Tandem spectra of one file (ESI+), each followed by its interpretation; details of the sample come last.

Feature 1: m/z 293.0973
86.0597 / 22 <C4H8NO+>; 101.0405 / 79; 102.0535 / 149 <C4H8NO2+>; 114.0525 / 386; 116.0721 / 25; 132.0632 / 999; 133.0684 / 62; 134.0425 / 21; 160.0616 / 449; 293.0988 / 260 <C10H17N2O8+ (precursor)>
Assignment: [M+H]+, C10H16N2O8, C(=O)(O)CN(CCN(CC(=O)O)CC(=O)O)CC(=O)O, EDTA [level 2]. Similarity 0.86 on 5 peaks. RT = 3.1 min

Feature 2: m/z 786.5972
88.1035 / 25; 104.0969 / 18; 110.0814 / 19; 124.9995 / 41 <C2H6O4P+>; 126.0826 / 22; 136.1020 / 19; 184.0730 / 61 <C5H15NO4P+>; 283.8437 / 18; 301.9366 / 21; 400.7248 / 18
415.2126 / 15; 446.9335 / 16; 464.8522 / 14; 494.3397 / 21; 495.8463 / 15; 502.3113 / 14; 508.3592 / 15; 553.9067 / 15; 554.7762 / 15; 572.1891 / 14
589.2253 / 15; 632.8971 / 15; 644.2574 / 19; 661.7335 / 21; 747.2716 / 21; 782.0616 / 15; 782.2167 / 16; 786.5977 / 999 <C44H85NO8P+ (precursor)>
Assignment: phosphatidylcholine; PC 36:2; C44H84NO8P; [M+H]+. RT = 14.0 min

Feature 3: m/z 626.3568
93.0680 / 59 <C7H9+>; 131.0787 / 26; 147.1277 / 26; 149.1291 / 21; 339.2682 / 55 <C24H35O+>; 340.2749 / 66; 343.2808 / 25; 349.1306 / 21; 371.1975 / 21; 414.2956 / 144
415.3220 / 36; 431.9152 / 22; 432.3100 / 999 <C26H42NO4+>; 433.3078 / 259 <C30H41O2+>; 434.3115 / 94; 450.3232 / 323 <C26H44NO5+>; 451.3152 / 62 <C30H43O3+>
Assignment: Likely formula C32H51NO11 ([M+H]+, ion C32H52NO11+). Likely class: Steroids and steroid derivatives. (p = 0.90). RT = 11.2 min.
Structure candidates for C32H51NO11 [M+H]+, most likely first: Glycochenodeoxycholic acid 3-glucuronide, CC(CCC(=O)NCC(=O)O)C1CCC2C3C(O)CC4CC(OC5OC(C(=O)O)C(O)C(O)C5O)CCC4(C)C3CCC12C (0.24) | CC(CCC(=O)NCC(=O)O)C1CCC2C3CCC4CC(OC5OC(C(=O)O)C(O)C(O)C5O)CCC4(C)C3CC(O)C12C (in silico) (0.04) | not listed (0.72)

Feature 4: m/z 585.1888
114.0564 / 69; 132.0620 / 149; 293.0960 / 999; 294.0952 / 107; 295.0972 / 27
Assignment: Composition C20H33N4O16+; not identified further. Likely class: Carboxylic acids and derivatives. (p = 0.98). RT = 2.8 min

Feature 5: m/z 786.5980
86.0919 / 33; 98.9692 / 47; 105.1080 / 28; 120.0752 / 27; 184.0749 / 140 <C12H10NO+>; 309.9669 / 24; 344.1277 / 33; 345.8517 / 24; 378.7318 / 17; 389.1712 / 24
390.1203 / 26; 415.7982 / 38; 460.1903 / 19; 482.1744 / 19; 489.9998 / 27; 506.3596 / 22 <C26H53NO6P+>; 520.8193 / 24; 525.2466 / 20; 573.9857 / 18; 613.8297 / 16
626.0654 / 26; 629.6354 / 20; 634.0939 / 21; 656.1860 / 22; 748.3456 / 20; 752.5581 / 36 <C43H79NO7P+ (loss of CH6O)>; 757.7752 / 38; 786.5944 / 999 <C44H85NO8P+ (precursor)>
Assignment: Lipid: PC 36:2 (C44H84NO8P, [M+H]+). RT = 13.6 min

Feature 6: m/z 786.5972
104.1072 / 23 <C5H14NO+>; 120.0885 / 29; 124.9979 / 34 <C2H6O4P+>; 184.0740 / 82; 309.8390 / 17; 341.2996 / 20; 351.9361 / 16; 366.1432 / 22 <C18H25NO5P+>; 369.9569 / 17; 388.1865 / 15
389.0345 / 24; 403.8289 / 17; 405.0850 / 23; 441.0982 / 31; 451.8881 / 16; 499.7361 / 21; 505.8783 / 16; 616.0246 / 19; 619.5438 / 19; 630.7173 / 20
666.3834 / 15; 674.8741 / 16; 684.0020 / 16; 692.8276 / 18; 706.5923 / 17; 725.7886 / 29; 783.3101 / 16; 786.5905 / 999 <C44H85NO8P+ (precursor)>
Assignment: PC 36:2, C44H84NO8P, [M+H]+; phosphatidylcholine by its class-specific fragments. RT = 13.3 min

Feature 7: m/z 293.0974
101.0427 / 50; 102.0529 / 137; 114.0526 / 364; 132.0634 / 999 <C5H10NO3+>; 133.0666 / 61; 160.0608 / 401 <C6H10NO4+>; 161.0636 / 28; 293.0960 / 216 <C10H17N2O8+ (precursor)>
Assignment: Level 2: EDTA | C10H16N2O8 | [M+H]+ | O=C(O)CN(CCN(CC(=O)O)CC(=O)O)CC(=O)O. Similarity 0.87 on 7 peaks. RT = 2.0 min

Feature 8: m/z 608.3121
309.1937 / 42; 315.0702 / 36; 327.1964 / 25; 371.2238 / 28; 415.2494 / 999 <C18H39O10+>; 416.2562 / 205; 417.2562 / 43; 530.0212 / 24; 608.3167 / 171 <C24H50NO16+ (precursor)>
Assignment: Likely formula C24H46O16 ([M+NH4]+, ion C24H50NO16+). (p = 0.92). RT = 4.2 min.
Structure candidates for C24H46O16 [M+NH4]+, most likely first: O=C(O)C1OC(OCCOCCOCCOCCOCCOCCOCCOCCOCCO)C(O)C(O)C1O (in silico) (0.19) | not listed (0.81)

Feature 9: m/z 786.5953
98.0774 / 18; 98.9916 / 19; 104.1029 / 32; 124.9948 / 65; 184.0719 / 54 <C5H15NO4P+>; 298.2383 / 18 <C17H32NO3+>; 302.1420 / 11; 314.9751 / 15; 321.6814 / 14; 323.1783 / 14
407.2023 / 16; 415.8441 / 18; 504.3334 / 18; 535.1705 / 15; 550.8135 / 19; 579.3086 / 15; 591.7777 / 14; 596.7022 / 12; 613.0760 / 12; 617.7804 / 12
656.8064 / 18; 674.7911 / 12; 681.1444 / 12; 688.8326 / 13; 695.7661 / 12; 732.1995 / 15; 741.8881 / 14; 786.5977 / 999 <C44H85NO8P+ (precursor)>
Assignment: Level 3: PC 36:2 | C44H84NO8P | [M+H]+. RT = 14.0 min

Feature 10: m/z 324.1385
91.0495 / 226 <C2H7N2O2+>; 95.0822 / 21; 110.0953 / 999 <C7H12N+>; 111.1010 / 237; 125.1105 / 33; 127.1210 / 296 <C7H15N2+>; 128.1234 / 22; 153.1038 / 39; 324.1353 / 899 <C15H22N3O3S+ (precursor)>
Assignment: Level 3: C15H21N3O3S | [M+H]+ | Gliclazide or isomer | Cc1ccc(S(=O)(=O)NC(=O)NN2CC3CCCC3C2)cc1. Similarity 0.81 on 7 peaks. RT = 10.8 min

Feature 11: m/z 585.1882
102.0491 / 27; 114.0537 / 89 <C5H8NO2+>; 132.0626 / 113; 160.0586 / 29; 293.0992 / 999; 294.1064 / 140 <C13H16N3O5+>; 295.0997 / 30
Assignment: Composition C20H33N4O16+; not identified further. (p = 0.98). RT = 2.7 min

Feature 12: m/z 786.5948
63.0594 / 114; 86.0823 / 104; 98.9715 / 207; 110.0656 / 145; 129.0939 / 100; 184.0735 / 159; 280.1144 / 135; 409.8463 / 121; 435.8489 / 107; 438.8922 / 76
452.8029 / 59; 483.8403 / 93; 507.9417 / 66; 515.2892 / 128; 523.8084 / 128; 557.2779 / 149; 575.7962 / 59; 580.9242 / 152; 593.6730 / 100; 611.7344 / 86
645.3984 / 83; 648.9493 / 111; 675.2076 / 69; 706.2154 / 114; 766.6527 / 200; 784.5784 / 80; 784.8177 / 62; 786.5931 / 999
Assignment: Fragments are those of a phosphatidylcholine. Mass fits PC 36:2, C44H84NO8P, as [M+H]+. RT = 11.5 min

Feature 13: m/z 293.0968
86.0569 / 26; 101.0430 / 58; 102.0503 / 200; 114.0545 / 325 <C5H8NO2+>; 115.0519 / 25; 116.0725 / 26; 132.0632 / 999; 133.0671 / 72; 160.0586 / 408 <C6H10NO4+>; 161.0609 / 27
293.0956 / 213 <C10H17N2O8+ (precursor)>
Assignment: EDTA, C10H16N2O8, [M+H]+, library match (level 2). SMILES O=C(O)CN(CCN(CC(=O)O)CC(=O)O)CC(=O)O. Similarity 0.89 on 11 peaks. RT = 2.5 min

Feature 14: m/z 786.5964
98.9812 / 93; 125.0191 / 46; 184.0732 / 89; 292.1079 / 77 <C15H19NO3P+>; 298.1187 / 58; 307.8087 / 60; 324.1560 / 68; 359.2354 / 104; 373.8448 / 44; 380.9428 / 93
381.9068 / 87; 386.1990 / 68; 397.0350 / 87; 443.0232 / 64; 452.2499 / 54; 459.3598 / 46 <C26H52O4P+>; 525.8692 / 50; 533.3051 / 83; 616.2294 / 54; 654.5804 / 50 <C43H76NO3+>
691.9896 / 68; 725.7543 / 60; 750.8730 / 72; 768.1301 / 72; 773.7887 / 60; 782.8160 / 66; 785.0885 / 54; 786.5950 / 999 <C44H85NO8P+ (precursor)>
Assignment: Lipid: PC 36:2 (C44H84NO8P, [M+H]+). RT = 12.3 min

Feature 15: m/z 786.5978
104.1036 / 19; 110.0709 / 14; 124.9975 / 66; 169.1617 / 18; 177.1247 / 15; 184.0723 / 57 <C5H15NO4P+>; 282.1767 / 20; 309.9518 / 18; 339.2917 / 18; 346.0338 / 11
382.2519 / 12; 396.0148 / 14; 429.8346 / 21; 442.8552 / 19; 446.9933 / 11; 465.0460 / 13; 465.3931 / 11 <C29H53O4+>; 502.3120 / 12; 506.3440 / 19; 633.0587 / 15
647.9143 / 17; 675.4608 / 17; 695.8895 / 28; 735.0226 / 22; 736.2211 / 14; 746.8538 / 11; 782.3780 / 14; 786.6000 / 999 <C44H85NO8P+ (precursor)>
Assignment: Fragments are those of a phosphatidylcholine. Mass fits PC 36:2, C44H84NO8P, as [M+H]+. RT = 13.6 min

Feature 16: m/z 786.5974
98.9817 / 42; 120.0695 / 19; 125.0075 / 13; 184.0705 / 76; 314.1418 / 14; 329.7046 / 21; 398.1801 / 21; 407.7614 / 13; 493.9923 / 16; 514.8734 / 16
518.9374 / 14; 524.3698 / 27 <C26H55NO7P+>; 534.2163 / 18; 555.0417 / 19; 573.3100 / 14; 575.4705 / 20 <C36H63O5+>; 576.1172 / 19; 604.5148 / 20; 617.8364 / 19; 626.8039 / 19
628.7672 / 13; 653.9550 / 17; 665.8057 / 20; 675.1857 / 12; 744.8488 / 17; 747.0931 / 14; 756.8187 / 15; 786.5939 / 999 <C44H85NO8P+ (precursor)>
Assignment: phosphatidylcholine; PC 36:2; C44H84NO8P; [M+H]+. RT = 13.7 min

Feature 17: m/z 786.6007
61.9623 / 39; 104.1003 / 33; 126.9978 / 37; 184.0723 / 46 <C5H15NO4P+>; 298.9949 / 33; 321.9903 / 28; 410.1072 / 27; 420.1943 / 33; 442.2739 / 25; 460.8457 / 28
477.2921 / 29 <C24H46O7P+>; 527.9737 / 45; 536.2883 / 39; 536.8069 / 31; 558.8668 / 32; 561.8426 / 26; 565.4124 / 32; 583.3978 / 26; 602.5206 / 32 <C35H73NO4P+>; 603.5013 / 36 <C38H67O5+>
603.6066 / 28 <C41H79O2+>; 609.6304 / 29; 674.0392 / 30; 676.2541 / 27; 747.4247 / 26; 752.3259 / 30; 782.2709 / 33; 786.5916 / 999 <C44H85NO8P+ (precursor)>
Assignment: [M+H]+ of PC 36:2, C44H84NO8P (rule-based lipid annotation). Sum composition; the individual chains are not resolved. RT = 13.0 min

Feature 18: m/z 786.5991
104.1041 / 56; 124.1128 / 12 <C8H14N+>; 125.0008 / 29 <C2H6O4P+>; 129.0969 / 14; 184.0724 / 99 <C5H15NO4P+>; 185.0847 / 16; 278.0705 / 15; 300.1169 / 15 <C10H23NO7P+>; 362.1654 / 12; 396.2182 / 15
417.7764 / 12; 440.0200 / 16; 448.2718 / 10; 458.2293 / 16; 479.7822 / 10; 502.3231 / 12 <C26H49NO6P+>; 510.3135 / 11 <C24H49NO8P+>; 515.8495 / 10; 524.3729 / 9 <C26H55NO7P+>; 534.4131 / 10 <C32H56NO5+>
547.8073 / 12; 567.9877 / 10; 636.7617 / 24; 669.0306 / 10; 706.7458 / 10; 720.3196 / 9; 760.7216 / 15; 786.5930 / 999 <C44H85NO8P+ (precursor)>
Assignment: [M+H]+ of PC 36:2, C44H84NO8P (rule-based lipid annotation). RT = 13.9 min

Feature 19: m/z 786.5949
104.1145 / 21; 124.9966 / 30; 184.0742 / 81; 194.2309 / 24; 266.1549 / 24 <C18H20NO+>; 351.4292 / 28; 390.3149 / 19; 390.8116 / 17; 442.2625 / 21; 444.3492 / 19
462.9016 / 23; 484.8955 / 18; 502.3364 / 19; 576.8470 / 17; 590.4088 / 25; 610.7405 / 35; 636.1292 / 21; 637.4189 / 28; 655.3072 / 19; 668.7681 / 18
673.3271 / 32; 678.8286 / 22; 698.7656 / 17; 727.5510 / 18; 754.5681 / 20 <C43H81NO7P+ (loss of CH4O)>; 783.6600 / 21; 784.3818 / 16; 786.5975 / 999 <C44H85NO8P+ (precursor)>
Assignment: PC 36:2, C44H84NO8P, [M+H]+; phosphatidylcholine by its class-specific fragments. RT = 13.4 min

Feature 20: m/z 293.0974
101.0436 / 48; 102.0507 / 159; 114.0530 / 398 <C5H8NO2+>; 115.0554 / 60; 132.0636 / 999 <C5H10NO3+>; 133.0651 / 75; 134.0616 / 24; 160.0607 / 440 <C6H10NO4+>; 161.0727 / 33; 293.0972 / 177 <C10H17N2O8+ (precursor)>
Assignment: [M+H]+ of C10H16N2O8: EDTA, O=C(O)CN(CCN(CC(=O)O)CC(=O)O)CC(=O)O, or an isomer much like it. (p = 0.95). RT = 2.6 min.
Structure candidates for C10H16N2O8 [M+H]+, most likely first: EDTA, O=C(O)CN(CCN(CC(=O)O)CC(=O)O)CC(=O)O (0.47) | not listed (0.53)

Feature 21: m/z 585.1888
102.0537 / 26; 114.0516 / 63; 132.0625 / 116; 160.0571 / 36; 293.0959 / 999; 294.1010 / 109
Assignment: Composition C20H33N4O16+; not identified further. (p = 0.98). RT = 1.6 min

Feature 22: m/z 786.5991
66.0505 / 40; 110.0633 / 57; 111.0705 / 43; 125.0056 / 51; 184.0720 / 45 <C5H15NO4P+>; 272.0580 / 61; 273.9462 / 51; 312.1368 / 55; 347.1074 / 51; 438.2360 / 40
464.2673 / 45; 503.3260 / 40; 526.3318 / 46; 543.6638 / 33; 557.2332 / 55; 585.2490 / 50; 610.8516 / 33; 627.1689 / 83; 627.5196 / 35; 645.2881 / 33
665.0585 / 35; 677.7078 / 43; 693.6724 / 35; 715.2700 / 32; 717.9828 / 32; 748.8423 / 39; 772.7442 / 32; 786.5946 / 999 <C44H85NO8P+ (precursor)>
Assignment: [M+H]+ of PC 36:2, C44H84NO8P (rule-based lipid annotation). RT = 12.5 min

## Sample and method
Sample origin: Homo sapiens
Mass spectrometer: micrOTOF-Q II
Study design: Hospitalized patients with moderate or severe COVID-19 were enrolled in a randomized trial of chloroquine plus placebo versus chloroquine plus colchicine. Blood samples were profiled by LC-MS metabolomics to describe the clinical profile and systemic inflammation.
Material: blood
Method: reverse phase C18, ESI positive, micrOTOF-Q II
Clinical group: COVID-19 (SARS-CoV-2), hospitalized
Extract: acetonitrile-methanol (1:1)
Study: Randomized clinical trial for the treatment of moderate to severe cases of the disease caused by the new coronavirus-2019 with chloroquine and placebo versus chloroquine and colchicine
Tags: SARS-CoV-2, Covid-19, chloroquine, colchicine, CoronaMassKB
Accession: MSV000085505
